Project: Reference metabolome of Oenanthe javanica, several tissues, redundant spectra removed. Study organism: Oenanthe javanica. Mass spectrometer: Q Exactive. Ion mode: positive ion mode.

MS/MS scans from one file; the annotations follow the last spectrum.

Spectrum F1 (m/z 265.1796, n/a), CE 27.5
265.179 43 C16H25O3+ (precursor)
247.169 37 C16H23O2+ loss of H2O
151.075 13 C9H11O2+ loss of C7H14O
149.096 21 C10H13O+ loss of C6H12O2
145.101 14 C11H13+ loss of C5H12O3
137.096 17 C9H13O+ loss of C7H12O2
135.080 19 C9H11O+ loss of C7H14O2
131.086 16 C10H11+ loss of C6H14O3
123.081 28 C8H11O+ loss of C8H14O2
121.102 14 C9H13+ loss of C7H12O3
119.086 26 C9H11+ loss of C7H14O3
117.070 15 C9H9+ loss of C7H16O3
109.101 18 C8H13+ loss of C8H12O3
109.065 22 C7H9O+ loss of C9H16O2
107.086 26 C8H11+ loss of C8H14O3
105.070 26 C8H9+ loss of C8H16O3
95.086 48 C7H11+ loss of C9H14O3
95.050 17 C6H7O+ loss of C10H18O2
93.070 38 C7H9+ loss of C9H16O3
91.055 37 C7H7+ loss of C9H18O3
85.065 14 C5H9O+ loss of C11H16O2
83.050 11 C5H7O+ loss of C11H18O2
81.070 100 C6H9+ loss of C10H16O3
79.055 49 C6H7+ loss of C10H18O3
69.071 19 C5H9+ loss of C11H16O3
67.055 44 C5H7+ loss of C11H18O3
55.055 20 C4H7+
55.019 12 C3H3O+
Spectrum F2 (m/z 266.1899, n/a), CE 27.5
266.190 100 C19H24N+ (precursor)
222.128 2 C16H16N+ loss of C3H8
210.127 1
209.119 1
208.112 6 C15H14N+ loss of C4H10
196.111 4 C14H14N+ loss of C5H10
195.104 9 C14H13N+•
194.096 33 C14H12N+ loss of C5H12
182.096 8 C13H12N+ loss of C6H12
181.088 12 C13H11N+•
180.081 10 C13H10N+ loss of C6H14
168.080 1
167.073 2
144.081 1
131.073 2
119.086 1
118.065 1
117.058 6 C8H7N+•
107.086 1
107.073 1
105.070 1
95.086 1
93.070 1
91.055 1 C7H7+ loss of C12H17N
81.070 1 C6H9+ loss of C13H15N
81.034 2
79.055 2 C6H7+ loss of C13H17N
69.071 1
Spectrum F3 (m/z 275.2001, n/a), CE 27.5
275.200 72 C18H27O2+ (precursor)
257.190 40 C18H25O+ loss of H2O
239.179 16 C18H23+ loss of 2 H2O
199.148 33 C15H19+ loss of C3H8O2
183.116 18
175.112 17 C12H15O+ loss of C6H12O
173.132 100 C13H17+ loss of C5H10O2
171.117 19 C13H15+ loss of C5H12O2
159.117 61 C12H15+ loss of C6H12O2
157.101 44 C12H13+ loss of C6H14O2
145.101 43 C11H13+ loss of C7H14O2
143.086 20 C11H11+ loss of C7H16O2
137.096 21 C9H13O+ loss of C9H14O
135.080 37 C9H11O+ loss of C9H16O
133.101 43 C10H13+ loss of C8H14O2
131.085 45 C10H11+ loss of C8H16O2
121.101 44 C9H13+ loss of C9H14O2
119.085 49 C9H11+ loss of C9H16O2
111.080 16 C7H11O+ loss of C11H16O
109.101 17 C8H13+ loss of C10H14O2
109.065 17 C7H9O+ loss of C11H18O
107.086 38 C8H11+ loss of C10H16O2
105.070 36 C8H9+ loss of C10H18O2
95.086 38 C7H11+ loss of C11H16O2
93.070 29 C7H9+ loss of C11H18O2
91.055 22 C7H7+ loss of C11H20O2
81.070 19 C6H9+ loss of C12H18O2
71.050 23 C4H7O+
Spectrum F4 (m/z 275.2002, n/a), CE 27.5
275.200 32 C18H27O2+ (precursor)
257.190 6 C18H25O+ loss of H2O
217.158 4 C15H21O+ loss of C3H6O
199.148 5 C15H19+ loss of C3H8O2
191.143 100 C13H19O+ loss of C5H8O
181.122 12 C11H17O2+ loss of C7H10
176.120 7
171.117 14 C13H15+ loss of C5H12O2
159.117 8 C12H15+ loss of C6H12O2
147.117 6 C11H15+ loss of C7H12O2
145.101 6 C11H13+ loss of C7H14O2
135.080 21 C9H11O+ loss of C9H16O
133.101 4 C10H13+ loss of C8H14O2
131.086 9 C10H11+ loss of C8H16O2
123.081 16 C8H11O+ loss of C10H16O
122.073 4
121.101 6 C9H13+ loss of C9H14O2
121.065 4 C8H9O+ loss of C10H18O
119.086 7 C9H11+ loss of C9H16O2
111.081 22 C7H11O+ loss of C11H16O
109.101 5 C8H13+ loss of C10H14O2
107.086 8 C8H11+ loss of C10H16O2
105.070 5 C8H9+ loss of C10H18O2
95.086 9 C7H11+ loss of C11H16O2
93.070 9 C7H9+ loss of C11H18O2
91.055 5 C7H7+ loss of C11H20O2
69.071 9 C5H9+
55.055 4 C4H7+
Spectrum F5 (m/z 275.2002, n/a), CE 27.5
275.200 100 C18H27O2+ (precursor)
257.190 14 C18H25O+ loss of H2O
199.148 8 C15H19+ loss of C3H8O2
173.132 29 C13H17+ loss of C5H10O2
159.117 23 C12H15+ loss of C6H12O2
157.101 14 C12H13+ loss of C6H14O2
147.117 21 C11H15+ loss of C7H12O2
145.101 17 C11H13+ loss of C7H14O2
143.085 11 C11H11+ loss of C7H16O2
135.080 13 C9H11O+ loss of C9H16O
133.101 34 C10H13+ loss of C8H14O2
131.086 19 C10H11+ loss of C8H16O2
121.101 17 C9H13+ loss of C9H14O2
119.086 45 C9H11+ loss of C9H16O2
117.070 10 C9H9+ loss of C9H18O2
111.081 8 C7H11O+ loss of C11H16O
109.101 8 C8H13+ loss of C10H14O2
109.065 11 C7H9O+ loss of C11H18O
107.086 20 C8H11+ loss of C10H16O2
105.070 52 C8H9+ loss of C10H18O2
95.086 18 C7H11+ loss of C11H16O2
93.070 20 C7H9+ loss of C11H18O2
91.055 36 C7H7+ loss of C11H20O2
81.070 26 C6H9+ loss of C12H18O2
79.055 23 C6H7+ loss of C12H20O2
69.071 12 C5H9+
67.055 19 C5H7+
55.055 15 C4H7+
Spectrum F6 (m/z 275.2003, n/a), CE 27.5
275.200 100 C18H27O2+ (precursor)
257.189 8
239.180 4 C18H23+ loss of 2 H2O
173.132 4 C13H17+ loss of C5H10O2
161.132 5 C12H17+ loss of C6H10O2
159.117 8 C12H15+ loss of C6H12O2
149.096 5 C10H13O+ loss of C8H14O
147.117 27 C11H15+ loss of C7H12O2
145.101 19 C11H13+ loss of C7H14O2
135.117 3 C10H15+ loss of C8H12O2
133.101 47 C10H13+ loss of C8H14O2
131.085 16 C10H11+ loss of C8H16O2
121.101 6 C9H13+ loss of C9H14O2
119.086 40 C9H11+ loss of C9H16O2
117.070 11 C9H9+ loss of C9H18O2
109.101 5 C8H13+ loss of C10H14O2
107.086 12 C8H11+ loss of C10H16O2
107.049 4 C7H7O+ loss of C11H20O
105.070 78 C8H9+ loss of C10H18O2
95.086 13 C7H11+ loss of C11H16O2
93.070 18 C7H9+ loss of C11H18O2
91.055 49 C7H7+ loss of C11H20O2
83.086 6 C6H11+ loss of C12H16O2
81.070 22 C6H9+ loss of C12H18O2
79.055 19 C6H7+ loss of C12H20O2
69.071 10 C5H9+
67.055 18 C5H7+
55.055 17 C4H7+
Spectrum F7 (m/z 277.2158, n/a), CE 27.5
277.216 100 C18H29O2+ (precursor)
259.205 11 C18H27O+ loss of H2O
163.148 5 C12H19+ loss of C6H10O2
161.132 6 C12H17+ loss of C6H12O2
151.111 5 C10H15O+ loss of C8H14O
149.132 16 C11H17+ loss of C7H12O2
147.117 9 C11H15+ loss of C7H14O2
145.101 5 C11H13+ loss of C7H16O2
135.117 22 C10H15+ loss of C8H14O2
133.101 10 C10H13+ loss of C8H16O2
131.086 6 C10H11+ loss of C8H18O2
121.101 19 C9H13+ loss of C9H16O2
119.086 14 C9H11+ loss of C9H18O2
109.102 13 C8H13+ loss of C10H16O2
107.086 31 C8H11+ loss of C10H18O2
105.070 17 C8H9+ loss of C10H20O2
95.086 23 C7H11+ loss of C11H18O2
95.050 10 C6H7O+ loss of C12H22O
93.070 55 C7H9+ loss of C11H20O2
91.055 20 C7H7+ loss of C11H22O2
83.086 8 C6H11+ loss of C12H18O2
83.050 5 C5H7O+ loss of C13H22O
81.070 37 C6H9+ loss of C12H20O2
81.034 5 C5H5O+ loss of C13H24O
79.055 41 C6H7+ loss of C12H22O2
69.071 13 C5H9+
67.055 43 C5H7+
55.055 15 C4H7+
Spectrum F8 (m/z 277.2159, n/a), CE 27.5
277.216 100 C18H29O2+ (precursor)
259.205 14 C18H27O+ loss of H2O
163.112 12 C11H15O+ loss of C7H14O
161.132 13 C12H17+ loss of C6H12O2
149.132 15 C11H17+ loss of C7H12O2
147.117 15 C11H15+ loss of C7H14O2
135.117 22 C10H15+ loss of C8H14O2
133.101 15 C10H13+ loss of C8H16O2
121.101 22 C9H13+ loss of C9H16O2
119.086 18 C9H11+ loss of C9H18O2
111.081 15 C7H11O+ loss of C11H18O
109.101 17 C8H13+ loss of C10H16O2
107.086 39 C8H11+ loss of C10H18O2
105.070 24 C8H9+ loss of C10H20O2
99.081 12 C6H11O+ loss of C12H18O
97.065 13 C6H9O+ loss of C12H20O
95.086 31 C7H11+ loss of C11H18O2
95.050 14 C6H7O+ loss of C12H22O
93.070 73 C7H9+ loss of C11H20O2
91.055 34 C7H7+ loss of C11H22O2
83.086 12 C6H11+ loss of C12H18O2
81.070 49 C6H9+ loss of C12H20O2
79.055 52 C6H7+ loss of C12H22O2
71.086 17 C5H11+
69.071 19 C5H9+
67.055 49 C5H7+
55.055 24 C4H7+
55.019 18 C3H3O+
Spectrum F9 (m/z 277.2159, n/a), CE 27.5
277.216 100 C18H29O2+ (precursor)
259.206 7 C18H27O+ loss of H2O
259.096 7
235.169 6 C15H23O2+ loss of C3H6
215.070 4
195.138 4
163.039 8
159.117 4 C12H15+ loss of C6H14O2
149.132 10 C11H17+ loss of C7H12O2
147.117 4 C11H15+ loss of C7H14O2
135.117 59 C10H15+ loss of C8H14O2
133.101 7 C10H13+ loss of C8H16O2
121.101 97 C9H13+ loss of C9H16O2
119.085 7 C9H11+ loss of C9H18O2
109.101 7 C8H13+ loss of C10H16O2
107.086 26 C8H11+ loss of C10H18O2
105.070 10 C8H9+ loss of C10H20O2
97.065 12 C6H9O+ loss of C12H20O
95.086 23 C7H11+ loss of C11H18O2
95.050 6 C6H7O+ loss of C12H22O
93.070 63 C7H9+ loss of C11H20O2
91.055 16 C7H7+ loss of C11H22O2
83.086 6 C6H11+ loss of C12H18O2
81.070 34 C6H9+ loss of C12H20O2
79.055 50 C6H7+ loss of C12H22O2
69.071 10 C5H9+
67.055 51 C5H7+
55.055 9 C4H7+
Spectrum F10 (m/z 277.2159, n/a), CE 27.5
277.216 73 C18H29O2+ (precursor)
259.205 8 C18H27O+ loss of H2O
235.169 9 C15H23O2+ loss of C3H6
163.148 8 C12H19+ loss of C6H10O2
161.133 8 C12H17+ loss of C6H12O2
149.132 19 C11H17+ loss of C7H12O2
147.117 7 C11H15+ loss of C7H14O2
145.101 6 C11H13+ loss of C7H16O2
135.117 43 C10H15+ loss of C8H14O2
133.101 13 C10H13+ loss of C8H16O2
121.101 38 C9H13+ loss of C9H16O2
119.086 15 C9H11+ loss of C9H18O2
117.070 7 C9H9+ loss of C9H20O2
109.101 15 C8H13+ loss of C10H16O2
109.065 7 C7H9O+ loss of C11H20O
107.086 47 C8H11+ loss of C10H18O2
105.070 21 C8H9+ loss of C10H20O2
95.086 32 C7H11+ loss of C11H18O2
95.050 14 C6H7O+ loss of C12H22O
93.070 100 C7H9+ loss of C11H20O2
91.055 31 C7H7+ loss of C11H22O2
83.086 10 C6H11+ loss of C12H18O2
81.070 45 C6H9+ loss of C12H20O2
79.055 67 C6H7+ loss of C12H22O2
69.071 22 C5H9+
67.055 40 C5H7+
57.071 8 C4H9+
55.055 20 C4H7+
Spectrum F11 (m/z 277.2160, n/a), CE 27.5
277.216 63 C18H29O2+ (precursor)
221.153 4 C14H21O2+ loss of C4H8
175.148 4
163.148 6 C12H19+ loss of C6H10O2
161.132 4 C12H17+ loss of C6H12O2
149.132 21 C11H17+ loss of C7H12O2
147.117 8 C11H15+ loss of C7H14O2
145.101 4 C11H13+ loss of C7H16O2
135.117 48 C10H15+ loss of C8H14O2
133.101 12 C10H13+ loss of C8H16O2
121.101 45 C9H13+ loss of C9H16O2
119.086 12 C9H11+ loss of C9H18O2
109.101 14 C8H13+ loss of C10H16O2
107.086 55 C8H11+ loss of C10H18O2
105.070 15 C8H9+ loss of C10H20O2
97.102 4 C7H13+ loss of C11H16O2
95.086 25 C7H11+ loss of C11H18O2
95.049 8 C6H7O+ loss of C12H22O
93.070 100 C7H9+ loss of C11H20O2
91.055 27 C7H7+ loss of C11H22O2
83.086 6 C6H11+ loss of C12H18O2
81.070 37 C6H9+ loss of C12H20O2
79.055 79 C6H7+ loss of C12H22O2
70.079 7
69.071 16 C5H9+
67.055 31 C5H7+
55.055 17 C4H7+
53.039 4
Spectrum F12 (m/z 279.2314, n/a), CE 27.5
279.233 30 C18H31O2+ (precursor)
261.221 5 C18H29O+ loss of H2O
159.117 4
151.149 3
149.023 68
145.101 4 C11H13+ loss of C7H18O2
137.132 8 C10H17+ loss of C8H14O2
135.117 8 C10H15+ loss of C8H16O2
133.101 4
131.086 5 C10H11+ loss of C8H20O2
123.117 25 C9H15+ loss of C9H16O2
121.101 11 C9H13+ loss of C9H18O2
121.029 3
119.086 6 C9H11+ loss of C9H20O2
109.101 44 C8H13+ loss of C10H18O2
107.086 10 C8H11+ loss of C10H20O2
105.070 5 C8H9+ loss of C10H22O2
95.086 84 C7H11+ loss of C11H20O2
93.070 16 C7H9+ loss of C11H22O2
91.055 8 C7H7+ loss of C11H24O2
83.086 6 C6H11+ loss of C12H20O2
81.070 100 C6H9+ loss of C12H22O2
79.055 16 C6H7+
69.071 11 C5H9+
67.055 100 C5H7+
65.039 4 C5H5+
57.071 11 C4H9+
55.055 12 C4H7+
Spectrum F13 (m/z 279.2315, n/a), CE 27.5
279.231 34 C18H31O2+ (precursor)
261.221 4 C18H29O+ loss of H2O
159.117 3
151.148 3
149.023 26
145.101 3
137.132 9 C10H17+ loss of C8H14O2
135.117 6 C10H15+ loss of C8H16O2
133.101 4 C10H13+ loss of C8H18O2
131.085 4 C10H11+ loss of C8H20O2
123.117 24 C9H15+ loss of C9H16O2
121.101 8 C9H13+ loss of C9H18O2
119.086 4 C9H11+ loss of C9H20O2
109.101 46 C8H13+ loss of C10H18O2
107.086 10 C8H11+ loss of C10H20O2
105.070 4
97.102 3
95.086 78 C7H11+ loss of C11H20O2
93.070 12 C7H9+ loss of C11H22O2
91.055 5 C7H7+ loss of C11H24O2
83.086 5 C6H11+ loss of C12H20O2
81.070 99 C6H9+ loss of C12H22O2
79.055 14 C6H7+
69.071 10 C5H9+
67.055 100 C5H7+
65.039 3
57.071 5 C4H9+
55.055 9 C4H7+
Spectrum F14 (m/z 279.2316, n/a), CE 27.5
279.232 22 C18H31O2+ (precursor)
209.154 3
177.128 3
173.133 5
159.117 3
151.148 3
149.132 3
149.023 5
147.117 3
145.101 4
137.132 10 C10H17+ loss of C8H14O2
135.117 4
131.086 5 C10H11+ loss of C8H20O2
123.117 16 C9H15+ loss of C9H16O2
121.102 6 C9H13+ loss of C9H18O2
109.101 25 C8H13+ loss of C10H18O2
107.086 8 C8H11+ loss of C10H20O2
105.070 3
95.086 78 C7H11+ loss of C11H20O2
93.070 12 C7H9+ loss of C11H22O2
91.055 4
83.086 5 C6H11+ loss of C12H20O2
81.070 97 C6H9+ loss of C12H22O2
79.055 13 C6H7+
69.070 7 C5H9+
67.055 100 C5H7+
57.071 3
55.055 9 C4H7+
Spectrum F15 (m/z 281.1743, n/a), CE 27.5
281.174 23 C16H25O4+ (precursor)
263.163 26
245.154 27 C16H21O2+ loss of 2 H2O
217.159 29 C15H21O+ loss of CH2O2 + H2O
199.148 21 C15H19+ loss of CH6O4
165.091 28 C10H13O2+ loss of C6H12O2
147.080 15 C10H11O+ loss of C6H14O3
143.070 46 C7H11O3+ loss of C9H14O
137.096 19 C9H13O+ loss of C7H12O3
133.101 17 C10H13+ loss of C6H12O4
131.085 14 C10H11+ loss of C6H14O4
123.080 82 C8H11O+ loss of C8H14O3
121.101 24 C9H13+ loss of C7H12O4
119.086 37 C9H11+ loss of C7H14O4
109.065 17 C7H9O+ loss of C9H16O3
107.086 25 C8H11+ loss of C8H14O4
105.070 30 C8H9+ loss of C8H16O4
97.065 33 C6H9O+ loss of C10H16O3
95.086 63 C7H11+ loss of C9H14O4
95.049 32 C6H7O+ loss of C10H18O3
93.070 56 C7H9+ loss of C9H16O4
91.055 35 C7H7+ loss of C9H18O4
81.070 62 C6H9+
81.034 24 C5H5O+
79.055 65 C6H7+
69.071 100 C5H9+
67.055 49 C5H7+
55.055 17 C4H7+
Spectrum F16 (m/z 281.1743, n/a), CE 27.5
281.174 40 C16H25O4+ (precursor)
207.137 14 C13H19O2+ loss of C3H6O2
189.127 12 C13H17O+ loss of C3H8O3
171.117 32 C13H15+ loss of C3H10O4
161.132 15 C12H17+ loss of C4H8O4
147.117 41 C11H15+ loss of C5H10O4
145.101 12 C11H13+ loss of C5H12O4
133.101 17 C10H13+ loss of C6H12O4
129.070 18 C10H9+ loss of C6H16O4
123.081 10 C8H11O+ loss of C8H14O3
119.086 33 C9H11+ loss of C7H14O4
117.070 11 C9H9+ loss of C7H16O4
109.101 10 C8H13+ loss of C8H12O4
107.086 23 C8H11+ loss of C8H14O4
105.070 50 C8H9+ loss of C8H16O4
95.086 44 C7H11+ loss of C9H14O4
95.050 32 C6H7O+ loss of C10H18O3
93.070 79 C7H9+ loss of C9H16O4
91.055 69 C7H7+ loss of C9H18O4
83.086 13 C6H11+ loss of C10H14O4
83.050 36 C5H7O+ loss of C11H18O3
81.070 70 C6H9+
81.034 16 C5H5O+
79.055 100 C6H7+
69.071 20 C5H9+
67.055 90 C5H7+
57.034 32 C3H5O+
55.055 37 C4H7+
Spectrum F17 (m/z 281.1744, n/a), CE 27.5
263.164 6 C16H23O3+ loss of H2O
245.154 10 C16H21O2+ loss of 2 H2O
227.143 2
191.107 2
171.117 3
149.096 2
135.081 4
131.086 2
113.060 100 C6H9O2+ loss of C10H16O2
109.065 3
107.086 3
107.049 3
105.070 2
95.086 4
95.050 28 C6H7O+ loss of C10H18O3
93.070 4 C7H9+ loss of C9H16O4
91.054 4 C7H7+ loss of C9H18O4
85.065 24 C5H9O+ loss of C11H16O3
81.070 4 C6H9+
79.055 3
71.050 3
69.070 2
67.055 14 C5H7+
57.034 23 C3H5O+
Spectrum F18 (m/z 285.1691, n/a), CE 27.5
285.169 32 C15H25O5+ (precursor)
211.133 39 C12H19O3+ loss of C3H6O2
193.122 69 C12H17O2+ loss of C3H8O3
175.112 22 C12H15O+ loss of C3H10O4
157.101 16 C12H13+ loss of C3H12O5
149.096 8 C10H13O+ loss of C5H12O4
147.117 18 C11H15+ loss of C4H10O5
133.101 8 C10H13+ loss of C5H12O5
131.086 9 C10H11+ loss of C5H14O5
129.070 10 C10H9+ loss of C5H16O5
121.101 11 C9H13+ loss of C6H12O5
119.086 19 C9H11+ loss of C6H14O5
111.081 16 C7H11O+ loss of C8H14O4
107.086 8 C8H11+ loss of C7H14O5
105.070 24 C8H9+ loss of C7H16O5
95.086 11 C7H11+ loss of C8H14O5
95.050 35 C6H7O+ loss of C9H18O4
93.070 15 C7H9+ loss of C8H16O5
91.055 28 C7H7+ loss of C8H18O5
85.029 45 C4H5O2+
83.086 31 C6H11+
83.050 10 C5H7O+
81.070 26 C6H9+
81.034 100 C5H5O+
79.055 28 C6H7+
67.055 25 C5H7+
57.034 26 C3H5O+
55.055 14 C4H7+
Spectrum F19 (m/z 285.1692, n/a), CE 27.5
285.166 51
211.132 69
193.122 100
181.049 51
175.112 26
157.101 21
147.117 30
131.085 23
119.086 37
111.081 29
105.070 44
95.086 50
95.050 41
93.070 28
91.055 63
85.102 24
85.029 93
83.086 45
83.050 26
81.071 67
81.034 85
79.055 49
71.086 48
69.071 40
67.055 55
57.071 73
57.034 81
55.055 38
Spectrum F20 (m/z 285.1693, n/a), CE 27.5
285.169 50 C15H25O5+ (precursor)
211.133 43 C12H19O3+ loss of C3H6O2
193.122 79 C12H17O2+ loss of C3H8O3
175.112 25 C12H15O+ loss of C3H10O4
157.101 21 C12H13+ loss of C3H12O5
149.096 10 C10H13O+ loss of C5H12O4
147.117 23 C11H15+ loss of C4H10O5
133.101 16 C10H13+ loss of C5H12O5
131.086 15 C10H11+ loss of C5H14O5
129.070 16 C10H9+ loss of C5H16O5
121.101 12 C9H13+ loss of C6H12O5
119.086 29 C9H11+ loss of C6H14O5
111.081 21 C7H11O+ loss of C8H14O4
105.070 31 C8H9+ loss of C7H16O5
95.086 18 C7H11+ loss of C8H14O5
95.050 36 C6H7O+ loss of C9H18O4
93.070 24 C7H9+ loss of C8H16O5
91.055 44 C7H7+ loss of C8H18O5
85.029 72 C4H5O2+
83.086 28 C6H11+
83.050 19 C5H7O+
81.070 50 C6H9+
81.034 100 C5H5O+
79.055 34 C6H7+
71.050 11 C4H7O+
67.055 34 C5H7+
57.034 48 C3H5O+
55.055 22 C4H7+
Spectrum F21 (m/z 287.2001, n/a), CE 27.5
287.200 100 C19H27O2+ (precursor)
269.190 51 C19H25O+ loss of H2O
213.128 23 C15H17O+ loss of C4H10O
185.132 15 C14H17+ loss of C5H10O2
173.132 31 C13H17+ loss of C6H10O2
171.117 28 C13H15+ loss of C6H12O2
170.108 13
159.117 24 C12H15+ loss of C7H12O2
157.101 28 C12H13+ loss of C7H14O2
149.096 29 C10H13O+ loss of C9H14O
145.101 23 C11H13+ loss of C8H14O2
143.085 20 C11H11+ loss of C8H16O2
142.078 13 C11H10+•
133.101 22 C10H13+ loss of C9H14O2
131.086 29 C10H11+ loss of C9H16O2
121.101 36 C9H13+ loss of C10H14O2
119.086 34 C9H11+ loss of C10H16O2
109.101 15 C8H13+ loss of C11H14O2
107.086 36 C8H11+ loss of C11H16O2
105.070 31 C8H9+ loss of C11H18O2
95.086 21 C7H11+ loss of C12H16O2
95.050 23 C6H7O+ loss of C13H20O
93.070 28 C7H9+ loss of C12H18O2
91.055 20 C7H7+ loss of C12H20O2
81.071 19 C6H9+
79.055 16 C6H7+
69.071 16 C5H9+
67.055 15 C5H7+
Spectrum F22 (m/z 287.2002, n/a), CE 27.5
287.200 100 C19H27O2+ (precursor)
269.191 6 C19H25O+ loss of H2O
245.190 23 C17H25O+ loss of C2H2O
227.179 23 C17H23+ loss of C2H4O2
203.106 8 C13H15O2+ loss of C6H12
185.133 7 C14H17+ loss of C5H10O2
173.096 6 C12H13O+ loss of C7H14O
171.117 9 C13H15+ loss of C6H12O2
161.096 7 C11H13O+ loss of C8H14O
157.101 15 C12H13+ loss of C7H14O2
145.101 10 C11H13+ loss of C8H14O2
143.086 22 C11H11+ loss of C8H16O2
142.078 7 C11H10+•
137.060 29 C8H9O2+ loss of C11H18
131.086 10 C10H11+ loss of C9H16O2
129.070 21 C10H9+ loss of C9H18O2
128.062 10 C10H8+•
119.086 10 C9H11+ loss of C10H16O2
117.070 10 C9H9+ loss of C10H18O2
107.086 8 C8H11+ loss of C11H16O2
105.070 15 C8H9+ loss of C11H18O2
95.086 6 C7H11+ loss of C12H16O2
95.049 6 C6H7O+ loss of C13H20O
93.070 10 C7H9+ loss of C12H18O2
91.055 16 C7H7+ loss of C12H20O2
81.071 10 C6H9+
79.055 11 C6H7+
67.055 11 C5H7+

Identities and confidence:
F1 (265.1796): Composition C16H25O3+; not identified further.
F2 (266.1899): Composition C19H24N+; not identified further.
F3 (275.2001): The ion is best explained as C18H27O2+.
F4 (275.2002): Composition C18H27O2+; not identified further. (p = 1.00).
Ranked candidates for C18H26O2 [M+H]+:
CC(=O)C=CC=C(C)C=CC12OC1(C)CCCC2(C)C: 0.36
CC(=O)CCC=C(C)C=CC1=C(C)C(=O)CCC1(C)C: 0.17
CC(=O)CCC=C(C)C=CC1C(C)=CC(=O)CC1(C)C: 0.04
CC(=O)C=CC1(C)C(C)CCC2(C)C(C)=CC(=O)CC21: 0.04
none of these: 0.39
F5 (275.2002): Composition C18H27O2+; not identified further. (p = 1.00)
F6 (275.2003): Composition C18H27O2+; not identified further.
F7 (277.2158): Composition C18H29O2+; not identified further.
F8 (277.2159): Composition C18H29O2+; not identified further. (p = 1.00)
F9 (277.2159): Composition C18H29O2+; not identified further.
F10 (277.2159): Composition C18H29O2+; not identified further. (p = 1.00)
F11 (277.2160): Composition C18H29O2+; not identified further.
F12 (279.2314): Composition C18H31O2+; not identified further. Class: Fatty Acyls.
F13 (279.2315): Composition C18H31O2+; not identified further. (p = 1.00)
F14 (279.2316): Composition C18H31O2+; not identified further.
F15 (281.1743): Composition C16H25O4+; not identified further.
F16 (281.1743): Composition C16H25O4+; not identified further.
F17 (281.1744): Composition C16H25O4+; not identified further.
F18 (285.1691): C15H25O5+; most likely C15H24O5 as [M+H]+. No structure assigned. Class: Fatty Acyls. (p = 0.73).
Ranked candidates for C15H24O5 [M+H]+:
O=C(CCCCCCCc1ccco1)OCC(O)CO (in silico): 0.11
CCC=CCC1C(=O)CCC1CC(=O)OCC(O)CO: 0.10
none of these: 0.79
F19 (285.1692): Unassigned.
F20 (285.1693): C15H25O5+; most likely C15H24O5 as [M+H]+. No structure assigned. (p = 0.73).
Ranked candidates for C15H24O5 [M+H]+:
O=C(CCCCCCCc1ccco1)OCC(O)CO (in silico): 0.11
CCC=CCC1C(=O)CCC1CC(=O)OCC(O)CO: 0.10
none of these: 0.79
F21 (287.2001): Composition C19H27O2+; not identified further. (p = 1.00)
F22 (287.2002): Composition C19H27O2+; not identified further.
